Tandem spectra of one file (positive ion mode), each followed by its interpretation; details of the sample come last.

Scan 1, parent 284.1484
266.1387	100	C14H20NO4+ (loss of H2O)
105.0697	43	C8H9+ (loss of C6H13NO5)
134.0962	33	C9H12N+ (loss of C5H10O5)
84.0810	11	C5H10N+
267.1424	7
107.0488	6	C7H7O+ (loss of C7H15NO4)
249.0871	6
58.0804	4
Interpretation: C14H22NO5+; most likely C14H21NO5 as [M+H]+. No structure assigned. Confidence 0.96. Retention 0.6 min.
Ranked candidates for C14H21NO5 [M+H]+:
  0.14 3,4,5,6-tetrahydroxy-2-(2-phenylethylamino)hexanal, O=CC(NCCc1ccccc1)C(O)C(O)C(O)CO
  0.05 OCC1OC(O)(CNCCc2ccccc2)C(O)C1O (in silico)
  0.05 OC1COC(O)(CNCCc2ccccc2)C(O)C1O (in silico)
  0.03 OCC1(O)OC(CNCCc2ccccc2)C(O)C1O
  0.73 other

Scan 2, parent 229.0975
229.0968	100	C13H13N2O2+ precursor
183.0914	92	C12H11N2+ (loss of CH2O2)
70.0655	27	C4H8N+ (loss of C9H5NO2)
86.0965	26
72.0810	10
211.0878	7
193.8652	5
69.0808	5
141.1194	4
Interpretation: Ion formula probably C13H13N2O2+. Confidence 0.76. Retention 2.3 min.
Ranked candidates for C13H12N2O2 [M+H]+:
  0.32 CC1=NC(C(=O)O)Cc2c1[nH]c1ccccc21
  0.68 other

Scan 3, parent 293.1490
144.0807	100	C10H10N+ (loss of C5H11NO4)
185.1074	16	C12H13N2+ (loss of C3H8O4)
246.1128	12	C14H16NO3+ (loss of CH5NO)
293.1488	12	C15H21N2O4+ precursor
258.1123	10	C15H16NO3+ (loss of H2O + NH3)
275.1391	5	C15H19N2O3+ (loss of H2O)
193.8132	3
145.0844	3
Interpretation: C15H21N2O4+; most likely C15H20N2O4 as [M+H]+. No structure assigned. Confidence 0.81. Retention 1.7 min.
Ranked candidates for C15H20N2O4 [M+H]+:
  0.08 2-[2-(1H-indol-3-yl)ethylamino]oxane-3,4,5-triol, OC1COC(NCCc2c[nH]c3ccccc23)C(O)C1O
  0.08 OCC(O)C(O)C(O)C1NCCc2c1[nH]c1ccccc21 (in silico)
  0.84 other

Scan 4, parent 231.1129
231.1130	100	C13H15N2O2+ precursor
214.0865	94	C13H12NO2+ (loss of NH3)
72.0809	16	C4H10N+ (loss of C9H5NO2)
192.9105	7
84.9598	7
215.0892	6
186.0907	5	C12H12NO+ (loss of CH3NO)
213.1024	5	C13H13N2O+ (loss of H2O)
188.0711	4	C11H10NO2+ (loss of C2H5N)
86.0964	4
94.1146	4
Interpretation: C13H15N2O2+; most likely C13H14N2O2 as [M+H]+. No structure assigned. Confidence 0.96. Retention 2.1 min.

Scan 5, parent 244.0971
244.0971	100	C14H14NO3+ precursor
96.0444	63	C5H6NO+ (loss of C9H8O2)
103.0542	59	C8H7+ (loss of C6H7NO3)
131.0491	58	C9H7O+ (loss of C5H7NO2)
86.0967	41
107.0492	22	C7H7O+ (loss of C7H7NO2)
70.0654	8	C4H8N+ (loss of C10H6O3)
149.0601	6	C9H9O2+ (loss of C5H5NO)
84.0809	6
100.9382	5
209.9550	4
194.1728	4
130.1196	4
51.9420	3
Interpretation: The ion is C14H14NO3+. Confidence 0.94. Retention 2.2 min.
Ranked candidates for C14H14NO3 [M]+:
  0.30 2-(3-hydroxypyridin-1-ium-1-yl)-3-phenylpropanoate, O=C(O)C(Cc1ccccc1)[n+]1cccc(O)c1
  0.70 other

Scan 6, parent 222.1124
124.0757	100	C7H10NO+ (loss of C5H6O2)
165.0547	98	C9H9O3+ (loss of C3H7N)
207.1124	92
93.0698	90	C7H9+ (loss of C5H7NO3)
101.0595	44	C5H9O2+ (loss of C7H7NO)
121.0648	37	C8H9O+ (loss of C4H7NO2)
161.1074	32
79.0544	25	C6H7+ (loss of C6H9NO3)
157.0276	24
77.0431	20
75.9616	20
Interpretation: C12H16NO3+; most likely C12H15NO3 as [M+H]+. No structure assigned. Confidence 0.95. Retention 0.9 min.
Ranked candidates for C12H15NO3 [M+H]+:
  0.47 hydrocotarnine, COc1c2c(cc3c1OCO3)CCN(C)C2
  0.53 other

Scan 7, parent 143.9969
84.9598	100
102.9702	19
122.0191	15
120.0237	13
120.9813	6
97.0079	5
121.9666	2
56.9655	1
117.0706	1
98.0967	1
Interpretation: Not annotated. Retention 1.9 min.

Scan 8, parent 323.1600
144.0808	100	C10H10N+ (loss of C6H13NO5)
185.1081	11	C12H13N2+ (loss of C4H10O5)
305.1501	11	C16H21N2O4+ (loss of H2O)
288.1230	9	C16H18NO4+ (loss of H2O + NH3)
276.1219	8	C15H18NO4+ (loss of CH5NO)
75.0303	7
88.0350	5
52.0036	5
70.0658	5	C4H8N+
Interpretation: C16H23N2O5+; most likely C16H22N2O5 as [M+H]+. No structure assigned. Confidence 0.96. Retention 1.1 min.
Ranked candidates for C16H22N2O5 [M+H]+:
  0.07 OCC1OC(O)C(NCCc2c[nH]c3ccccc23)C(O)C1O (in silico)
  0.06 NCCc1cn(C2OC(CO)C(O)C(O)C2O)c2ccccc12
  0.03 OCC1OC(NCCc2c[nH]c3ccccc23)C(O)C(O)C1O (in silico)
  0.84 other

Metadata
Sample origin: Rattus norvegicus
Instrument: Q Exactive
Method: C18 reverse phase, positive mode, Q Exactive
Setting: site MI
Extract: 50% MeOH
Material: cecum
Dataset: CMI - SEED - Cecum Metabolomics
